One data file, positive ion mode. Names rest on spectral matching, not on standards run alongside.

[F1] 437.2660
55.0545 ... 0.34, 57.0338 ... 0.13, 57.0702 ... 0.11, 67.0542 ... 0.25, 69.0699 ... 0.40, 79.0541 ... 0.10, 81.0697 ... 0.26 C6H9+, 83.0854 ... 0.26 C6H11+, 93.0697 ... 0.16 C7H9+, 95.0854 ... 0.27 C7H11+,
97.1010 ... 0.16 C7H13+, 98.9839 ... 1.00 H4O4P+, 107.0852 ... 0.11 C8H11+, 109.1010 ... 0.11 C8H13+, 121.1011 ... 0.14 C9H13+, 155.0101 ... 0.59 C3H8O5P+, 265.2518 ... 0.22 C18H33O+, 339.2888 ... 0.30 C21H39O3+ (loss of H3PO4)
What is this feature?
[M+H]+ of C21H41O7P. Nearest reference: LPA 18:1; the fit is partial. Collision energy 27.5.

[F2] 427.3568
55.0544 ... 0.06 C4H7+, 69.0699 ... 0.32 C5H9+, 81.0696 ... 0.08 C6H9+, 91.0543 ... 0.06 C7H7+, 93.0698 ... 0.16 C7H9+, 95.0853 ... 0.10 C7H11+, 105.0697 ... 0.09 C8H9+, 107.0853 ... 0.17 C8H11+, 109.1010 ... 0.08 C8H13+, 119.0855 ... 0.08 C9H11+,
121.0645 ... 0.43 C8H9O+, 121.1006 ... 0.12 C9H13+, 135.0800 ... 0.11 C9H11O+, 149.0959 ... 0.16 C10H13O+, 173.0958 ... 0.07 C12H13O+, 229.1581 ... 0.14 C16H21O+, 247.1675 ... 0.06, 427.3561 ... 1.00 precursor
Best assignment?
Ion C29H47O2+, likely [M+H]+ of C29H46O2; structure open. (p = 0.84). Collision energy 27.5.
Chance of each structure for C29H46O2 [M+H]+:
- CC(C)CCCC(C)C1CCC2C3C(=O)C=C4C(C)(C)C(=O)CCC4(C)C3CCC12C (16%)
- other (84%)

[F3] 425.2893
55.0545 ... 0.26 C4H7+, 57.0701 ... 0.50 C4H9+, 67.0542 ... 1.00 C5H7+, 69.0333 ... 0.21 C4H5O+, 69.0700 ... 0.31 C5H9+, 71.0854 ... 0.40 C5H11+, 79.0542 ... 0.25 C6H7+, 81.0697 ... 0.78 C6H9+, 91.0541 ... 0.24 C7H7+, 93.0695 ... 0.27 C7H9+,
95.0853 ... 0.67 C7H11+, 97.0282 ... 0.48 C5H5O2+, 98.9839 ... 0.57, 99.0439 ... 0.39 C5H7O2+, 109.1011 ... 0.32 C8H13+, 127.0388 ... 0.30 C6H7O3+, 155.0103 ... 0.40, 327.2883 ... 0.21 C20H39O3+ (loss of C4H2O3)
Annotation?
Ion formula C24H41O6+; adduct and structure open. (p = 1.00). Collision energy 27.5.

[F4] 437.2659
55.0545 ... 0.42, 57.0338 ... 0.24, 57.0701 ... 0.15, 67.0543 ... 0.31, 69.0699 ... 0.47, 79.0541 ... 0.15, 81.0697 ... 0.34 C6H9+, 83.0854 ... 0.29 C6H11+, 93.0697 ... 0.19 C7H9+, 95.0853 ... 0.30 C7H11+,
97.1010 ... 0.17 C7H13+, 98.9840 ... 0.71 H4O4P+, 107.0856 ... 0.11 C8H11+, 109.1011 ... 0.14 C8H13+, 121.1010 ... 0.17 C9H13+, 155.0101 ... 0.26 C3H8O5P+, 265.2517 ... 0.11 C18H33O+, 339.2888 ... 1.00 C21H39O3+ (loss of H3PO4)
Which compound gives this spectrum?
C21H41O7P, [M+H]+: LPA 18:1 or an isomer (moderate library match). Collision energy 27.5.

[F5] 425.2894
55.0545 ... 0.33 C4H7+, 57.0701 ... 0.57 C4H9+, 67.0543 ... 1.00 C5H7+, 69.0699 ... 0.38 C5H9+, 71.0854 ... 0.29 C5H11+, 79.0540 ... 0.31 C6H7+, 81.0697 ... 1.00 C6H9+, 89.0596 ... 0.21, 93.0698 ... 0.38 C7H9+, 95.0852 ... 0.80 C7H11+,
97.0282 ... 0.65 C5H5O2+, 99.0439 ... 0.34 C5H7O2+, 107.0854 ... 0.20 C8H11+, 109.1011 ... 0.24 C8H13+, 112.9996 ... 0.91, 169.0255 ... 0.60, 263.2361 ... 0.19 C18H31O+, 313.2726 ... 0.29 C19H37O3+
What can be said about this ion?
Ion formula C24H41O6+; adduct and structure open. (p = 1.00). Collision energy 27.5.

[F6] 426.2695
55.0545 ... 0.09 C4H7+, 67.0543 ... 0.15 C5H7+, 69.0699 ... 0.18 C5H9+, 81.0697 ... 0.53 C6H9+, 85.0283 ... 0.13 C4H5O2+, 93.0698 ... 0.09 C7H9+, 95.0853 ... 0.84 C7H11+, 105.0699 ... 0.08 C8H9+, 107.0854 ... 0.07 C8H11+, 109.1011 ... 0.29 C8H13+,
119.0854 ... 0.10 C9H11+, 133.1009 ... 0.14 C10H13+, 149.1325 ... 0.16 C11H17+, 151.1480 ... 1.00 C11H19+, 175.1479 ... 0.32 C13H19+, 193.1585 ... 0.39 C13H21O+, 211.1690 ... 0.33 C13H23O2+, 229.1797 ... 0.12 C13H25O3+
What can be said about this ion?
Ion C19H40NO9+, likely [M+NH4]+ of C19H36O9; structure open. (p = 0.96). Collision energy 27.5.

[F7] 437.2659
55.0545 ... 0.43, 57.0337 ... 0.20, 57.0701 ... 0.16, 67.0542 ... 0.33, 69.0698 ... 0.50, 79.0541 ... 0.12, 81.0697 ... 0.36 C6H9+, 83.0853 ... 0.39 C6H11+, 93.0697 ... 0.18 C7H9+, 95.0853 ... 0.30 C7H11+,
97.1009 ... 0.22 C7H13+, 98.9839 ... 0.79 H4O4P+, 107.0851 ... 0.14 C8H11+, 109.1012 ... 0.12 C8H13+, 121.1013 ... 0.15 C9H13+, 155.0100 ... 0.36 C3H8O5P+, 265.2524 ... 0.13 C18H33O+, 339.2887 ... 1.00 C21H39O3+ (loss of H3PO4)
Annotation?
C21H41O7P, [M+H]+: LPA 18:1 or an isomer (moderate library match). Collision energy 27.5.

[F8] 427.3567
67.0542 ... 0.05 C5H7+, 69.0698 ... 0.10 C5H9+, 81.0697 ... 0.12 C6H9+, 93.0696 ... 0.10 C7H9+, 95.0853 ... 0.18 C7H11+, 105.0698 ... 0.14 C8H9+, 107.0853 ... 0.15 C8H11+, 109.1011 ... 0.11 C8H13+, 119.0852 ... 0.10 C9H11+, 121.1009 ... 0.12 C9H13+,
131.0851 ... 0.13 C10H11+, 135.1168 ... 0.08 C10H15+, 145.1012 ... 0.10 C11H13+, 149.0962 ... 0.05 C10H13O+, 177.1636 ... 0.08 C13H21+, 187.1478 ... 0.10 C14H19+, 205.1583 ... 1.00 C14H21O+, 427.3564 ... 0.59 precursor
What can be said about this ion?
Ion formula C29H47O2+; adduct and structure open. Likely class: Prenol lipids. (p = 1.00). Collision energy 27.5.

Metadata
Study organism: Manihot esculenta
Mass spectrometer: Q Exactive
Study: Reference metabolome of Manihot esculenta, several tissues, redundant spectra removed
